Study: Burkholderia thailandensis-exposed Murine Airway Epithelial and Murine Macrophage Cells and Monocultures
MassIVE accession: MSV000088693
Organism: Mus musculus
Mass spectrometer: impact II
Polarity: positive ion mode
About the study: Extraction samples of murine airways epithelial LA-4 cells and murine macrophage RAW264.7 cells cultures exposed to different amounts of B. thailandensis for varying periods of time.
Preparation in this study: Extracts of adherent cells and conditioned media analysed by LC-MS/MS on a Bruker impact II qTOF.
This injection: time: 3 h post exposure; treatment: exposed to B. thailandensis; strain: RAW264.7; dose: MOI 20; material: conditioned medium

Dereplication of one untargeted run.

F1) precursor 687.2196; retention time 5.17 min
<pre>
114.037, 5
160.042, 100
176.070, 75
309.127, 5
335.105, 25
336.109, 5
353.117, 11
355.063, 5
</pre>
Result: Not annotated.

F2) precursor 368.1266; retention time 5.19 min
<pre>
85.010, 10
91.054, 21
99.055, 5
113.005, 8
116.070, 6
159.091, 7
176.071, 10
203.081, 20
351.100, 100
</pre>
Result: Fragment formulas: 351.100 C16H19N2O5S+, 91.054 C7H7+. Composition C16H22N3O5S+; not identified further.

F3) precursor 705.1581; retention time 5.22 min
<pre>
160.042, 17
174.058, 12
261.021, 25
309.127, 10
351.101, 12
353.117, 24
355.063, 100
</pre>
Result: No confident match or formula.

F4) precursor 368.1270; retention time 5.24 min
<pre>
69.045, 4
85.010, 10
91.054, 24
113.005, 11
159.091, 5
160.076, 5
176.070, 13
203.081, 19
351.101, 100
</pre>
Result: Peaks explained: 351.101 C16H19N2O5S+, 203.081 C11H11N2O2+, 176.070 C10H10NO2+, 91.054 C7H7+. Composition C16H22N3O5S+; not identified further.

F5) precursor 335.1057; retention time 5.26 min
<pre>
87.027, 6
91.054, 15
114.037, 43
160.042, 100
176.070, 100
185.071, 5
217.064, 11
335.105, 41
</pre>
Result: Main product ions: 176.070 C10H10NO2+, 160.042 C6H10NO2S+, 114.037 C5H8NS+. [M+H]+ of Penicillin G (C16H18N2O4S); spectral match. CC1(C)SC2C(NC(=O)Cc3ccccc3)C(=O)N2C1C(=O)O

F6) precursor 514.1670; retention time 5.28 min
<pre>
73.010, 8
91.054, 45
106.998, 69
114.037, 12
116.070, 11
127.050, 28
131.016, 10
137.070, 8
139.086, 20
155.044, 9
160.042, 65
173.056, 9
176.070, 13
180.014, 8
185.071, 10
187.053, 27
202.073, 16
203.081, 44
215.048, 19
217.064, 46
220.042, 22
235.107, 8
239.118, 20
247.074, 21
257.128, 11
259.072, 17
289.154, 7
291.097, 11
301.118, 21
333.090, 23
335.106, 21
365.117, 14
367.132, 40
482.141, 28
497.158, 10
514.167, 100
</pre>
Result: Peaks explained: 160.042 C6H10NO2S+, 91.054 C7H7+. Likely formula C22H31N3O7S2 ([M+H]+, ion C22H32N3O7S2+).

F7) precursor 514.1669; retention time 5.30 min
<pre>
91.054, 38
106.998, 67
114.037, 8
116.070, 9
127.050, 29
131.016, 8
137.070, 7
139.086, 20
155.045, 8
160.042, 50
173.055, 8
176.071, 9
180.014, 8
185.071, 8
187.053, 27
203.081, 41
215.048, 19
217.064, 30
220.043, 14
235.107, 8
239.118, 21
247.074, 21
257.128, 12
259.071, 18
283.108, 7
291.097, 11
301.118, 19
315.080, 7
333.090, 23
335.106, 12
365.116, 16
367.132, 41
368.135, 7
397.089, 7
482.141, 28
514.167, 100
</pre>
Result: Fragments: 367.132 C17H23N2O5S+, 203.081 C11H11N2O2+, 160.042 C6H10NO2S+. Likely formula C22H31N3O7S2 ([M+H]+, ion C22H32N3O7S2+).

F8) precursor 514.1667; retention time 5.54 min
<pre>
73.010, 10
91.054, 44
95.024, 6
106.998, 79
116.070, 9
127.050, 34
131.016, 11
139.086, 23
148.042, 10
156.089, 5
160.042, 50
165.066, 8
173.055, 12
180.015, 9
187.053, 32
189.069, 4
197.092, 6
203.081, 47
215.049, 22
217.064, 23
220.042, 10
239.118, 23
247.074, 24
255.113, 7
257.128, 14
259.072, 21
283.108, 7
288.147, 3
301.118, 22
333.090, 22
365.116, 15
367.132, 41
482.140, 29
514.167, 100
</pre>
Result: Fragment formulas: 482.140 C21H28N3O6S2+, 367.132 C17H23N2O5S+, 203.081 C11H11N2O2+, 160.042 C6H10NO2S+, 127.050 C5H7N2O2+, 91.054 C7H7+. Likely formula C22H31N3O7S2 ([M+H]+, ion C22H32N3O7S2+). Class: Carboxylic acids and derivatives.

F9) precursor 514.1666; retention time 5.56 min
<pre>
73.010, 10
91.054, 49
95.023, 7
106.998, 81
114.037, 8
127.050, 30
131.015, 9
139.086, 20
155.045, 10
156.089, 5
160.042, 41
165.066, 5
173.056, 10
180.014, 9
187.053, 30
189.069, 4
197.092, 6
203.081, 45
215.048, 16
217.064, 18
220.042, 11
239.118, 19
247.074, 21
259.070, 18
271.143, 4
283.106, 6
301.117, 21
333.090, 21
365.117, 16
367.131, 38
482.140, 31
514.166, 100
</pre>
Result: Likely formula C22H31N3O7S2 ([M+H]+, ion C22H32N3O7S2+).

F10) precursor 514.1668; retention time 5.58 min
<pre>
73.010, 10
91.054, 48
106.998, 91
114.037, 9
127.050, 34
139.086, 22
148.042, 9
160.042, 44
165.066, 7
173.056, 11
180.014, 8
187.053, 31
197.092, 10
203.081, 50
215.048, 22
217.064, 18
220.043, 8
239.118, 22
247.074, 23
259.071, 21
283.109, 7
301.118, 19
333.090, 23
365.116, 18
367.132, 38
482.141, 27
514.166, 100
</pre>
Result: Main product ions: 482.141 C21H28N3O6S2+, 367.132 C17H23N2O5S+, 203.081 C11H11N2O2+, 160.042 C6H10NO2S+, 127.050 C5H7N2O2+, 91.054 C7H7+. Likely formula C22H31N3O7S2 ([M+H]+, ion C22H32N3O7S2+).

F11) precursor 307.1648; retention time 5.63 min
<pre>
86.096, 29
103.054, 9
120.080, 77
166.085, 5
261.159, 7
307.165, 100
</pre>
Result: Likely formula C16H22N2O4 ([M+H]+, ion C16H23N2O4+). Class: Carboxylic acids and derivatives.

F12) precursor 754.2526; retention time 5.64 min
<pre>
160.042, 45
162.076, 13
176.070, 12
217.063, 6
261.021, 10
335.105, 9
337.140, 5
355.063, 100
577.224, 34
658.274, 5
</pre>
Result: Fragments: 577.224 C22H42O15P+, 261.021 C13H9O4S+, 217.063 C16H9O+, 176.070 C10H10NO2+, 162.076 C6H12NO4+, 160.042 C6H10NO2S+. Formula only (level 4): ion C24H53NO21PS+; adduct uncertain.
